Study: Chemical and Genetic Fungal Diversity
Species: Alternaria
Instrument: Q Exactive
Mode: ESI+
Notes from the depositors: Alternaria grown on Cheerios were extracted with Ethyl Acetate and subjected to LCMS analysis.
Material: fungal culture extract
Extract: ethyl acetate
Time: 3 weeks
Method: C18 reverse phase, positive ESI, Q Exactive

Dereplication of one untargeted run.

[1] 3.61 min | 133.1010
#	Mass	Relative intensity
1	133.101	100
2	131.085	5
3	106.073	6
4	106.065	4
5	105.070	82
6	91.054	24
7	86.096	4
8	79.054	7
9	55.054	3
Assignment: Ion formula C10H13+; adduct and structure open.
Peak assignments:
133.101 precursor
105.070 C8H9+
91.054 C7H7+
79.054 C6H7+

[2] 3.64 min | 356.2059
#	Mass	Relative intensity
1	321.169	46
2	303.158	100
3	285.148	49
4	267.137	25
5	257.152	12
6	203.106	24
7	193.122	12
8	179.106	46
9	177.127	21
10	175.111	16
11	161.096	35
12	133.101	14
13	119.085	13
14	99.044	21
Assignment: Ion C18H30NO6+, likely [M+NH4]+ of C18H26O6; structure open.
Peak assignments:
321.169 C18H25O5+
303.158 C18H23O4+
285.148 C18H21O3+
267.137 C18H19O2+
257.152 C17H21O2+
193.122 C12H17O2+
179.106 C11H15O2+
177.127 C12H17O+
175.111 C12H15O+
161.096 C11H13O+
133.101 C10H13+
119.085 C9H11+
99.044 C5H7O2+

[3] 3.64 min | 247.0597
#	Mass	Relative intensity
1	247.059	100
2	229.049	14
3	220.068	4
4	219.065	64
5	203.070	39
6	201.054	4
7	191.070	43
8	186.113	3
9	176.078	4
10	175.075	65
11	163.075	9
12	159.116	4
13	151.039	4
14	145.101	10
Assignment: Ion formula C13H11O5+; adduct and structure open.
Peak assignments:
247.059 precursor
229.049 C13H9O4+
219.065 C12H11O4+
203.070 C12H11O3+
201.054 C12H9O3+
191.070 C11H11O3+
175.075 C11H11O2+
163.075 C10H11O2+
151.039 C8H7O3+

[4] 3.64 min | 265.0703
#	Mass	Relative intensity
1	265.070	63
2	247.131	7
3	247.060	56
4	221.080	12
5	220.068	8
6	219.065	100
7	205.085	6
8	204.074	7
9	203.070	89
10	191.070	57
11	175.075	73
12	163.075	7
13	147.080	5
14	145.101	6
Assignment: Ion C13H13O6+, likely [M+H]+ of C13H12O6; structure open.
Chance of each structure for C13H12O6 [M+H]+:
COc1cc(O)c2c(c1)C1OC(=O)CC1(C)OC2=O: 0.26
none of these: 0.74
Peak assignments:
265.070 precursor
247.060 C13H11O5+
221.080 C12H13O4+
219.065 C12H11O4+
203.070 C12H11O3+
191.070 C11H11O3+
175.075 C11H11O2+
163.075 C10H11O2+
147.080 C10H11O+

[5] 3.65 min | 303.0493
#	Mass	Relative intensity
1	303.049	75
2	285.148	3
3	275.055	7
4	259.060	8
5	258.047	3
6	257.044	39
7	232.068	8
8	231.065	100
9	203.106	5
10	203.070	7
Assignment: Ion formula C15H11O7+; adduct and structure open.
Peak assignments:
303.049 precursor
275.055 C14H11O6+
259.060 C14H11O5+
257.044 C14H9O5+
231.065 C13H11O4+
203.070 C12H11O3+

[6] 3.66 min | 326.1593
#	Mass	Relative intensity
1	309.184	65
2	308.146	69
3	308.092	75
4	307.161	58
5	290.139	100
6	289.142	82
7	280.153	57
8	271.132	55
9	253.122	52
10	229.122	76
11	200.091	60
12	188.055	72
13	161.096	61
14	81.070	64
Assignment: Ion formula C16H24NO6+; adduct and structure open.
Peak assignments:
290.139 C16H20NO4+
280.153 C15H22NO4+
229.122 C15H17O2+
200.091 C9H14NO4+
188.055 C7H10NO5+
161.096 C11H13O+
81.070 C6H9+

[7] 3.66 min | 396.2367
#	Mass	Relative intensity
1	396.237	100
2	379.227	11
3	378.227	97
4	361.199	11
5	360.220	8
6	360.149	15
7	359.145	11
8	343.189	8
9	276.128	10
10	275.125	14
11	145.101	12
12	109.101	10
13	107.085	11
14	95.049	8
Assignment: Best ion formula, uncertain: C21H34NO6+.
Peak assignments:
396.237 precursor
378.227 C21H32NO5+
343.189 C21H27O4+
145.101 C11H13+
109.101 C8H13+
107.085 C8H11+
95.049 C6H7O+

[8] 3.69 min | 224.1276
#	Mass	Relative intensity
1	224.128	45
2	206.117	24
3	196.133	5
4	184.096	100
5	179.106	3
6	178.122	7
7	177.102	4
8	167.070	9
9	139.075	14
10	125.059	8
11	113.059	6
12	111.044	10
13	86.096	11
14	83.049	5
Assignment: Ion formula C12H18NO3+; adduct and structure open.
Peak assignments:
224.128 precursor
206.117 C12H16NO2+
196.133 C11H18NO2+
184.096 C9H14NO3+
178.122 C11H16NO+
167.070 C9H11O3+
139.075 C8H11O2+
125.059 C7H9O2+
113.059 C6H9O2+
111.044 C6H7O2+
86.096 C5H12N+
83.049 C5H7O+

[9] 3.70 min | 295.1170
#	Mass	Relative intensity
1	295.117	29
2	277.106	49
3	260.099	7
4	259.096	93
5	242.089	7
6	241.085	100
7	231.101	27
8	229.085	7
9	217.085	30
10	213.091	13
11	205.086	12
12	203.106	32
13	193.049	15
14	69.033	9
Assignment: Ion formula C15H19O6+; adduct and structure open.
Peak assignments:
295.117 precursor
277.106 C15H17O5+
259.096 C15H15O4+
241.085 C15H13O3+
231.101 C14H15O3+
229.085 C14H13O3+
217.085 C13H13O3+
213.091 C14H13O2+
205.086 C12H13O3+
203.106 C13H15O2+
193.049 C10H9O4+
69.033 C4H5O+

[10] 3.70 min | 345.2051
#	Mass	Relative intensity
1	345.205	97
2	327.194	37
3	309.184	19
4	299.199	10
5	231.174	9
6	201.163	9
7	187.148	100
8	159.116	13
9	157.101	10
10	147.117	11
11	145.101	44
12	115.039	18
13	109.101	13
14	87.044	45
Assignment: Ion formula C21H29O4+; adduct and structure open.
Peak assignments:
345.205 precursor
327.194 C21H27O3+
309.184 C21H25O2+
299.199 C20H27O2+
231.174 C16H23O+
201.163 C15H21+
187.148 C14H19+
159.116 C12H15+
157.101 C12H13+
147.117 C11H15+
145.101 C11H13+
115.039 C5H7O3+
109.101 C8H13+
87.044 C4H7O2+

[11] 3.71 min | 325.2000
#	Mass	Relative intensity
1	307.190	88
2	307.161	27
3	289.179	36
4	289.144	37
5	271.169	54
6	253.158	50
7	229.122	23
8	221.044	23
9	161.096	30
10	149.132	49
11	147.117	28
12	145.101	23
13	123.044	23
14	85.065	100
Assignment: Level 4: C18H29O5+.
Peak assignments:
307.190 C18H27O4+
289.179 C18H25O3+
271.169 C18H23O2+
253.158 C18H21O+
229.122 C15H17O2+
161.096 C11H13O+
149.132 C11H17+
147.117 C11H15+
145.101 C11H13+
123.044 C7H7O2+
85.065 C5H9O+

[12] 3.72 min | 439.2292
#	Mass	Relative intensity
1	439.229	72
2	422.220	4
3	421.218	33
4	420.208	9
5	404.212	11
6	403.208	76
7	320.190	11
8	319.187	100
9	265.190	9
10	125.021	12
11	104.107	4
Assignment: Ion C21H36NaO8+, likely [M+Na]+ of C21H36O8; structure open.
Chance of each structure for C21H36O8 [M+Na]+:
CC1CC2(CO2)C(O)C(C)C(O)C(C)C(=O)OC(C(C)O)C(C)C(O)C(C)C1=O: 0.12
CCC1OC(=O)C(C)C(O)C(C)C(=O)C(C)(O)CC(C)C(=O)C(C)C(O)C1(C)O (in silico): 0.04
none of these: 0.84
Peak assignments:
439.229 precursor
421.218 C21H34NaO7+
319.187 C17H28NaO4+
125.021 C4H6NaO3+

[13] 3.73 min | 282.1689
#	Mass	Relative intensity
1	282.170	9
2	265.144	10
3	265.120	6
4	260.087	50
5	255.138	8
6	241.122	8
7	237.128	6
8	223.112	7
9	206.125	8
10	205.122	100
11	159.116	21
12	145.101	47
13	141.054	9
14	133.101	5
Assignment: Ion formula C15H24NO4+; adduct and structure open.
Chance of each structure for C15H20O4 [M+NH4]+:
C=C1C(=O)OC2C1CCC(C)C1CCC(=O)OC12C: 0.08
CC(=O)OC1CC(C)=C2CCCC2C2OC(=O)CC12: 0.04
none of these: 0.88
Peak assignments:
282.170 precursor
265.144 C15H21O4+
205.122 C13H17O2+
159.116 C12H15+
145.101 C11H13+
141.054 C7H9O3+
133.101 C10H13+

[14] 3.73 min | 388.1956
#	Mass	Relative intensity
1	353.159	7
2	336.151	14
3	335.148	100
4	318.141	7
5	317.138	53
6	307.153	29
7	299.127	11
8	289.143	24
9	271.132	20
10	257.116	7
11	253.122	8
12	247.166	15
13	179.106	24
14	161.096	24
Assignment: Ion C18H30NO8+, likely [M+NH4]+ of C18H26O8; structure open.
Peak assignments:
353.159 C18H25O7+
335.148 C18H23O6+
317.138 C18H21O5+
307.153 C17H23O5+
299.127 C18H19O4+
289.143 C17H21O4+
271.132 C17H19O3+
257.116 C16H17O3+
253.122 C17H17O2+
179.106 C11H15O2+
161.096 C11H13O+

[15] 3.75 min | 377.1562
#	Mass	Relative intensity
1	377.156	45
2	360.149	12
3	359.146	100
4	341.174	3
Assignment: Ion C18H26NaO7+, likely [M+Na]+ of C18H26O7; structure open.
Peak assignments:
377.156 precursor
359.146 C18H24NaO6+

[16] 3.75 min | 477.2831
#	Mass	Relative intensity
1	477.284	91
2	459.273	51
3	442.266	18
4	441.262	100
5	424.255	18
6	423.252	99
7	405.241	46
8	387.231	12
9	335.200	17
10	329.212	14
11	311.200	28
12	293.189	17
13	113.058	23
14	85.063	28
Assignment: Ion formula C27H41O7+; adduct and structure open.
Peak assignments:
477.284 precursor
459.273 C27H39O6+
441.262 C27H37O5+
423.252 C27H35O4+
405.241 C27H33O3+
387.231 C27H31O2+
329.212 C21H29O3+
311.200 C21H27O2+

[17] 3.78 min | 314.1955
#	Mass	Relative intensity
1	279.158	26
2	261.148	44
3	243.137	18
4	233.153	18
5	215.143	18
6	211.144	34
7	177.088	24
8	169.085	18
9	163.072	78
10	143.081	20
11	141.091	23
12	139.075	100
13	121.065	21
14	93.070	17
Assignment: Ion formula C16H28NO5+; adduct and structure open.
Peak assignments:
279.158 C16H23O4+
261.148 C16H21O3+
243.137 C16H19O2+
233.153 C15H21O2+
215.143 C15H19O+
169.085 C9H13O3+
141.091 C8H13O2+
139.075 C8H11O2+
121.065 C8H9O+
93.070 C7H9+

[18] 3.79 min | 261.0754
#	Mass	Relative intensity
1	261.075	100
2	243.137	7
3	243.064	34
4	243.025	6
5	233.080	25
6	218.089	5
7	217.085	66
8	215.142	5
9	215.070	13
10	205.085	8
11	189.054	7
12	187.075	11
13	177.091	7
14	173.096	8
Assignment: Ion C14H13O5+, likely [M+H]+ of C14H12O5; structure open.
Chance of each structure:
1-deoxyrubralactone, COc1cc(O)c2c(=O)oc3c(c2c1)C(C)CC3=O as [M+H]+: 0.19
Alternarienonic acid, COc1cc(O)c(C(=O)O)c(C2=C(C)CC(O)C2=O)c1 as [M+H-H2O]+: 0.07
none of these: 0.74
Peak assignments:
261.075 precursor
243.064 C14H11O4+
233.080 C13H13O4+
217.085 C13H13O3+
215.070 C13H11O3+
205.085 C12H13O3+
189.054 C11H9O3+
187.075 C12H11O2+
177.091 C11H13O2+
173.096 C12H13O+

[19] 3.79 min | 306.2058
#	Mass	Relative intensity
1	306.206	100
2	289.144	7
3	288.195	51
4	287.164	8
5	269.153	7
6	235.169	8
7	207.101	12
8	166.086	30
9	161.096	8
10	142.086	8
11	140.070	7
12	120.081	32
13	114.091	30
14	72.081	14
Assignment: Ion formula C18H28NO3+; adduct and structure open.
Peak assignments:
306.206 precursor
288.195 C18H26NO2+
235.169 C15H23O2+
207.101 C12H15O3+
166.086 C9H12NO2+
161.096 C11H13O+
142.086 C7H12NO2+
140.070 C7H10NO2+
120.081 C8H10N+
114.091 C6H12NO+
72.081 C4H10N+

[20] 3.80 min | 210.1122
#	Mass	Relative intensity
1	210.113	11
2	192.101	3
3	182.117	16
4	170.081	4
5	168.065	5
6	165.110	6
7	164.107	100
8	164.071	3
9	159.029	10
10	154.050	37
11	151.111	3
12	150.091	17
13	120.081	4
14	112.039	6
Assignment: Ion formula C11H16NO3+; adduct and structure open.
Peak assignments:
210.113 precursor
182.117 C10H16NO2+
170.081 C8H12NO3+
168.065 C8H10NO3+
164.107 C10H14NO+
154.050 C7H8NO3+
150.091 C9H12NO+
112.039 C5H6NO2+

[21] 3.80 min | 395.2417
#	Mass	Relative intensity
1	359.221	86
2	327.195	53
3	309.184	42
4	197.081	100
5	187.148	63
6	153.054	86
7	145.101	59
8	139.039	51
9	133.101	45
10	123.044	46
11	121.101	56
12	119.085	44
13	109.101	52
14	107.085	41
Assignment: Ion formula C22H35O6+; adduct and structure open. Likely class: Prenol lipids.
Peak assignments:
359.221 C22H31O4+
327.195 C21H27O3+
309.184 C21H25O2+
197.081 C10H13O4+
187.148 C14H19+
153.054 C8H9O3+
145.101 C11H13+
139.039 C7H7O3+
133.101 C10H13+
123.044 C7H7O2+
119.085 C9H11+
109.101 C8H13+
107.085 C8H11+

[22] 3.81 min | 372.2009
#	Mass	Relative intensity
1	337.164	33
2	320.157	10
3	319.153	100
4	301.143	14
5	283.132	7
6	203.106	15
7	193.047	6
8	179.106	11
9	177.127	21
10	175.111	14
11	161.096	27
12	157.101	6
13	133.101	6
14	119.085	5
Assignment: Ion C18H30NO7+, likely [M+NH4]+ of C18H26O7; structure open.
Peak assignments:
337.164 C18H25O6+
319.153 C18H23O5+
301.143 C18H21O4+
283.132 C18H19O3+
203.106 C13H15O2+
179.106 C11H15O2+
177.127 C12H17O+
175.111 C12H15O+
161.096 C11H13O+
157.101 C12H13+
133.101 C10H13+
119.085 C9H11+

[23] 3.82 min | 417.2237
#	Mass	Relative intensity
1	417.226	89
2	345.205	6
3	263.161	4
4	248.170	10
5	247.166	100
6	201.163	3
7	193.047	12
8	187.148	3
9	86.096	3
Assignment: Ion C22H34NaO6+, likely [M+Na]+ of C22H34O6; structure open. Likely class: Prenol lipids.
Chance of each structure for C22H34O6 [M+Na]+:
Guignardone W, COC1CC(O)C2=C(CC3C(C(C)=CCC(O)C(C)(C)O)CCC3(C)O2)C1=O: 0.44
none of these: 0.56
Peak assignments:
417.226 precursor
345.205 C21H29O4+
247.166 C14H24NaO2+
193.047 C8H10NaO4+

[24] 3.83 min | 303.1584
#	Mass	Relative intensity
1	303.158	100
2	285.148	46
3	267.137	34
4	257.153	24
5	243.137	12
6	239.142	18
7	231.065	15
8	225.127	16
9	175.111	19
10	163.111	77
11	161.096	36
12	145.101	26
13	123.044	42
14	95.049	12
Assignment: Ion formula C18H23O4+; adduct and structure open.
Peak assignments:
303.158 precursor
285.148 C18H21O3+
267.137 C18H19O2+
257.153 C17H21O2+
243.137 C16H19O2+
239.142 C17H19O+
231.065 C13H11O4+
225.127 C16H17O+
175.111 C12H15O+
163.111 C11H15O+
161.096 C11H13O+
145.101 C11H13+
123.044 C7H7O2+
95.049 C6H7O+

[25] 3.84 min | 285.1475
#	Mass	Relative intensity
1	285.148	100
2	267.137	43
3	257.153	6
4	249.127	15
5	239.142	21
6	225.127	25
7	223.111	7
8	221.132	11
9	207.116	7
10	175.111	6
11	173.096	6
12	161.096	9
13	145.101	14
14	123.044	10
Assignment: Ion formula C18H21O3+; adduct and structure open. Co-elutes with 24, which gives this ion as a fragment: possibly formed in the source.
Peak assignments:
285.148 precursor
267.137 C18H19O2+
257.153 C17H21O2+
249.127 C18H17O+
239.142 C17H19O+
225.127 C16H17O+
223.111 C16H15O+
221.132 C17H17+
207.116 C16H15+
175.111 C12H15O+
173.096 C12H13O+
161.096 C11H13O+
145.101 C11H13+
123.044 C7H7O2+

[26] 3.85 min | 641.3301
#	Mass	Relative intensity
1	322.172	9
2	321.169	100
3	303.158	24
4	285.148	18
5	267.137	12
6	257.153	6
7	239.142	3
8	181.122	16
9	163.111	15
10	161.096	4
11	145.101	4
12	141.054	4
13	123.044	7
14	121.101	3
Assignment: Ion formula C36H49O10+; adduct and structure open.
Peak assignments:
321.169 C18H25O5+
303.158 C18H23O4+
285.148 C18H21O3+
267.137 C18H19O2+
257.153 C17H21O2+
181.122 C11H17O2+
163.111 C11H15O+
145.101 C11H13+
123.044 C7H7O2+

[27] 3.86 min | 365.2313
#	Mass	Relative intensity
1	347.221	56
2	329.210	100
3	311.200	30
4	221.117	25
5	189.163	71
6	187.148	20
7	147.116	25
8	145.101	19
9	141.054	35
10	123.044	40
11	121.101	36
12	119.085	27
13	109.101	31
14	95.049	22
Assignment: Ion formula C21H33O5+; adduct and structure open.
Peak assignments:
347.221 C21H31O4+
329.210 C21H29O3+
311.200 C21H27O2+
221.117 C13H17O3+
189.163 C14H21+
187.148 C14H19+
147.116 C11H15+
145.101 C11H13+
141.054 C7H9O3+
123.044 C7H7O2+
119.085 C9H11+
109.101 C8H13+
95.049 C6H7O+

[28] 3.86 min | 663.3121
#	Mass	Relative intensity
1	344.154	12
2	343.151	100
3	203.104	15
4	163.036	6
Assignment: Ion formula C36H48NaO10+; adduct and structure open.
Peak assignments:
343.151 C18H24NaO5+
203.104 C11H16NaO2+
163.036 C7H8NaO3+

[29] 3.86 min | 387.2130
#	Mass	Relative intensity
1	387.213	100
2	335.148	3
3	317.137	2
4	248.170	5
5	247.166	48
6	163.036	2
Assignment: Ion C21H32NaO5+, likely [M+Na]+ of C21H32O5; structure open.
Chance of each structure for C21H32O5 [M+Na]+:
Talarolutin B, CC1CC(=O)C2=C(O1)OC1(C)CCC3C(C)(C)C(O)CC(O)C3(C)C1C2: 0.22
Tricycloalternarene 6a, CC(CCC(O)C(C)(C)O)C1=CCC2(C)OC3=C(CC12)C(=O)CCC3O: 0.11
Tricycloalternarene E, CC(CO)CCCC(C)C1=CCC2(C)OC3=C(CC12O)C(=O)C(O)CC3: 0.11
Tricycloalternarene 6b, CC(CCC(O)C(C)(C)O)C1=CCC2(C)OC3=C(CC12)C(=O)C(O)CC3: 0.08
none of these: 0.48
Peak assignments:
387.213 precursor
247.166 C14H24NaO2+

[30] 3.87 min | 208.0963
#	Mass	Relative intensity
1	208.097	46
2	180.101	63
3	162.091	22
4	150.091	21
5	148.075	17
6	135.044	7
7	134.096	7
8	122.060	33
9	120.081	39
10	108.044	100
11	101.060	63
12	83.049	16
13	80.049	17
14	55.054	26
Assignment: Ion formula C11H14NO3+; adduct and structure open.
Chance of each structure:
5-[2-formyl-5-(hydroxymethyl)pyrrol-1-yl]pentanoic acid, O=Cc1ccc(CO)n1CCCCC(=O)O as [M+H-H2O]+ (in silico): 0.06
CC(C)C1C(=O)OCc2ccc(C=O)n21 as [M+H]+: 0.06
CC(CC(=O)O)Cn1c(C=O)ccc1CO as [M+H-H2O]+ (in silico): 0.03
none of these: 0.85
Peak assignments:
208.097 precursor
180.101 C10H14NO2+
162.091 C10H12NO+
150.091 C9H12NO+
148.075 C9H10NO+
135.044 C8H7O2+
134.096 C9H12N+
122.060 C7H8NO+
120.081 C8H10N+
108.044 C6H6NO+
101.060 C5H9O2+
83.049 C5H7O+
80.049 C5H6N+
55.054 C4H7+

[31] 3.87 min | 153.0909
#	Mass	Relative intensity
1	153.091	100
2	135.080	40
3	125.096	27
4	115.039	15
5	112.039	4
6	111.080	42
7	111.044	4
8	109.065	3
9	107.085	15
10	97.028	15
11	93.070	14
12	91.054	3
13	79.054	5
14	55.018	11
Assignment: Ion formula C9H13O2+; adduct and structure open.
Peak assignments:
153.091 precursor
135.080 C9H11O+
125.096 C8H13O+
111.080 C7H11O+
111.044 C6H7O2+
109.065 C7H9O+
107.085 C8H11+
97.028 C5H5O2+
93.070 C7H9+
91.054 C7H7+
79.054 C6H7+
55.018 C3H3O+

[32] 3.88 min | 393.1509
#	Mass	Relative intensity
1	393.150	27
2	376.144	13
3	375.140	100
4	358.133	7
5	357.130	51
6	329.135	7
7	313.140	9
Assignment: Ion C18H26NaO8+, likely [M+Na]+ of C18H26O8; structure open.
Chance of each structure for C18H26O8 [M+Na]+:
O=C(O)C1CCC(CCC2CCC(C(=O)O)C(C(=O)O)C2)CC1C(=O)O: 0.07
O=C(O)CCC1(CCC(=O)O)C=CCCC1(CCC(=O)O)CCC(=O)O (in silico): 0.05
C=CCCCCCCCCC1CC2(OC(=O)C(O)C2(O)C(=O)O)C(=O)O1: 0.04
CC(C1CCCC(C(=O)O)C1C(=O)O)C1CCCC(C(=O)O)C1C(=O)O: 0.04
none of these: 0.80
Peak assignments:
393.150 precursor
375.140 C18H24NaO7+
329.135 C17H22NaO5+
313.140 C17H22NaO4+

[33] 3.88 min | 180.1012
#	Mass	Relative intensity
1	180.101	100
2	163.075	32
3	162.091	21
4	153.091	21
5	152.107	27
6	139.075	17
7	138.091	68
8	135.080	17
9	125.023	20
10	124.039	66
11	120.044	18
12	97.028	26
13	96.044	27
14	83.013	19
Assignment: Best ion formula, uncertain: C10H14NO2+.
Peak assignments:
180.101 precursor
163.075 C10H11O2+
162.091 C10H12NO+
153.091 C9H13O2+
152.107 C9H14NO+
139.075 C8H11O2+
138.091 C8H12NO+
135.080 C9H11O+
124.039 C6H6NO2+
120.044 C7H6NO+
97.028 C5H5O2+
96.044 C5H6NO+
83.013 C4H3O2+
